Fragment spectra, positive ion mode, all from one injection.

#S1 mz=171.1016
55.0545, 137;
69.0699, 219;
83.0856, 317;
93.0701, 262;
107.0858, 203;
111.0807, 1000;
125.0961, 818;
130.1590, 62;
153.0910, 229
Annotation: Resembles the [M+H]+ spectrum of 3-phenyllactic acid (O=C(O)C(O)Cc1ccccc1, m/z 167.0703); the precursor differs by +H4. Formula C9H14O3, [M+H]+. The formula is firmer than the structure. RT = 3.9 min.
Assigned peaks: 153.0910: C9H13O2+ (loss of H2O); 125.0961: C8H13O+ (loss of CH2O2); 111.0807: C7H11O+ (loss of C2H4O2); 107.0858: C8H11+ (loss of CH2O2 + H2O); 93.0701: C7H9+ (loss of C2H6O3); 83.0856: C6H11+ (loss of C3H4O3)

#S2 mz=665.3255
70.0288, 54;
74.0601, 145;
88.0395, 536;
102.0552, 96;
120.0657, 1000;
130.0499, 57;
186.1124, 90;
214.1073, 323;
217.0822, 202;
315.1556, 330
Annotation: The ion is C28H49N4O14+. This ion alone may not settle the call. RT = 3.7 min.
Assigned peaks: 315.1556: C14H23N2O6+; 217.0822: C8H13N2O5+; 214.1073: C10H16NO4+; 186.1124: C9H16NO3+; 130.0499: C5H8NO3+; 120.0657: C4H10NO3+; 102.0552: C4H8NO2+; 88.0395: C3H6NO2+; 74.0601: C3H8NO+; 70.0288: C3H4NO+

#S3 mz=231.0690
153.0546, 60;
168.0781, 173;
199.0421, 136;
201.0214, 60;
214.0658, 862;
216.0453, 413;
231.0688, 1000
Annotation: Likely formula C10H14O4S ([M+H]+, ion C10H15O4S+). RT = 3.9 min.
Assigned peaks: 231.0688: precursor; 216.0453: C9H12O4S+•; 214.0658: C10H14O3S+•; 201.0214: C8H9O4S+ (loss of C2H6); 199.0421: C9H11O3S+ (loss of CH4O); 168.0781: C9H12O3+•; 153.0546: C8H9O3+ (loss of C2H6OS)
Chance of each structure for C10H14O4S [M+H]+: 1,2,3-trimethoxy-5-methylsulfinylbenzene, COc1cc(S(C)=O)cc(OC)c1OC: 0.14; COc1cc(OC)c([S+](C)[O-])cc1OC (in silico): 0.09; COc1cc([S+](C)[O-])c(C)c(O)c1OC (in silico): 0.03; none of these: 0.74

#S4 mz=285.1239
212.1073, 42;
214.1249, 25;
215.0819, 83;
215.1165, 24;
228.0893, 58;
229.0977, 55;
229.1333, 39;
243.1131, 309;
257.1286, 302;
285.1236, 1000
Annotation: The ion is C16H17N2O3+. RT = 3.9 min.
Assigned peaks: 285.1236: precursor; 257.1286: C15H17N2O2+ (loss of CO); 243.1131: C14H15N2O2+ (loss of C2H2O); 229.1333: C14H17N2O+ (loss of C2O2); 229.0977: C13H13N2O2+ (loss of C3H4O); 228.0893: C13H12N2O2+•; 215.0819: C12H11N2O2+ (loss of C4H6O); 212.1073: C14H14NO+ (loss of C2H3NO2)

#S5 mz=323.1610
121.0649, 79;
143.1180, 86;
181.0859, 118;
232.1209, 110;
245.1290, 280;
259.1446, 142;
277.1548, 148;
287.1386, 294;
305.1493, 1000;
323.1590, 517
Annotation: Likely formula C16H22N2O5 ([M+H]+, ion C16H23N2O5+). RT = 3.7 min.
Assigned peaks: 323.1590: precursor; 305.1493: C16H21N2O4+ (loss of H2O); 287.1386: C16H19N2O3+ (loss of 2 H2O); 277.1548: C15H21N2O3+ (loss of CH2O2); 259.1446: C15H19N2O2+ (loss of CH2O2 + H2O); 245.1290: C14H17N2O2+ (loss of C2H6O3); 232.1209: C13H16N2O2+•; 181.0859: C10H13O3+; 143.1180: C7H15N2O+; 121.0649: C8H9O+

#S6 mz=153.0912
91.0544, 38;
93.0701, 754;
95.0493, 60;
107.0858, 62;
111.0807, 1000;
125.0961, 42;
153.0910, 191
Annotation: The ion is C9H13O2+. RT = 3.9 min.
Assigned peaks: 153.0910: precursor; 125.0961: C8H13O+ (loss of CO); 111.0807: C7H11O+ (loss of C2H2O); 107.0858: C8H11+ (loss of CH2O2); 95.0493: C6H7O+ (loss of C3H6O); 93.0701: C7H9+ (loss of C2H4O2)

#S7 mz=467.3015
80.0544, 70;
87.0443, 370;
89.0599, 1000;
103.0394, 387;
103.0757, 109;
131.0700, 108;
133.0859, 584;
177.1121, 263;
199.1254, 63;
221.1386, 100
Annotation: Precursor ion composition C26H43O7+; no structure assigned. RT = 4.0 min.
Assigned peaks: 131.0700: C6H11O3+; 103.0757: C5H11O2+; 103.0394: C4H7O3+; 87.0443: C4H7O2+

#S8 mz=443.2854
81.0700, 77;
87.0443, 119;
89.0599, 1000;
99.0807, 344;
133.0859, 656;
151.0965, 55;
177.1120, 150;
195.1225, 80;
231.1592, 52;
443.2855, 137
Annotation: The ion is C20H43O10+. RT = 3.8 min.
Assigned peaks: 443.2855: precursor; 231.1592: C12H23O4+; 195.1225: C8H19O5+; 177.1120: C8H17O4+; 151.0965: C6H15O4+; 133.0859: C6H13O3+; 99.0807: C6H11O+; 89.0599: C4H9O2+; 87.0443: C4H7O2+; 81.0700: C6H9+

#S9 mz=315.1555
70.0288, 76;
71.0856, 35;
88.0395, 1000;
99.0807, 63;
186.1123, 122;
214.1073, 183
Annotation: Likely formula C14H22N2O6 ([M+H]+, ion C14H23N2O6+). RT = 4.0 min.
Assigned peaks: 214.1073: C10H16NO4+; 186.1123: C9H16NO3+; 99.0807: C6H11O+; 88.0395: C3H6NO2+; 70.0288: C3H4NO+

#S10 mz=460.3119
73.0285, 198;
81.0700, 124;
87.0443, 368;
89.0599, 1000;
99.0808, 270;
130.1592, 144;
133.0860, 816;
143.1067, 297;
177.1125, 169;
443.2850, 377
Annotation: Likely formula C20H42O10 ([M+NH4]+, ion C20H46NO10+). RT = 3.9 min.
Assigned peaks: 443.2850: C20H43O10+ (loss of NH3); 177.1125: C8H17O4+; 143.1067: C8H15O2+; 133.0860: C6H13O3+; 99.0808: C6H11O+; 89.0599: C4H9O2+; 87.0443: C4H7O2+; 81.0700: C6H9+; 73.0285: C3H5O2+

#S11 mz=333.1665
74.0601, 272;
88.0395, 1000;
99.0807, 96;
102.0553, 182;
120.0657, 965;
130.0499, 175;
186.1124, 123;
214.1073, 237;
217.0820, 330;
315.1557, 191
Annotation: Likely formula C14H24N2O7 ([M+H]+, ion C14H25N2O7+). RT = 3.8 min.
Assigned peaks: 315.1557: C14H23N2O6+ (loss of H2O); 217.0820: C8H13N2O5+; 214.1073: C10H16NO4+; 186.1124: C9H16NO3+; 130.0499: C5H8NO3+; 120.0657: C4H10NO3+; 102.0553: C4H8NO2+; 99.0807: C6H11O+; 88.0395: C3H6NO2+; 74.0601: C3H8NO+
Chance of each structure for C14H24N2O7 [M+H]+: CCCCCC(=O)NC(CC(=O)O)C(=O)NC(C(=O)O)C(C)O (in silico): 0.19; none of these: 0.81

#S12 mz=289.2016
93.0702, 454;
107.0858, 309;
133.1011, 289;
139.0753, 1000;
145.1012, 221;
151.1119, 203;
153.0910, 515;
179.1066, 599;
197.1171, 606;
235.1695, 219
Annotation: The ion is C15H29O5+. RT = 3.8 min.
Assigned peaks: 235.1695: C15H23O2+ (loss of 3 H2O); 153.0910: C9H13O2+; 151.1119: C10H15O+; 145.1012: C11H13+; 139.0753: C8H11O2+; 133.1011: C10H13+; 107.0858: C8H11+; 93.0702: C7H9+

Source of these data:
Study organism: Cyanobacteria
MS platform: Q Exactive
Preparation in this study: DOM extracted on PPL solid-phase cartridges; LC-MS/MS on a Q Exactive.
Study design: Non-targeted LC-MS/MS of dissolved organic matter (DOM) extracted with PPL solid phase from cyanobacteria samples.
Extract: PPL solid phase extraction
Material: dissolved organic matter PPL extract
Project: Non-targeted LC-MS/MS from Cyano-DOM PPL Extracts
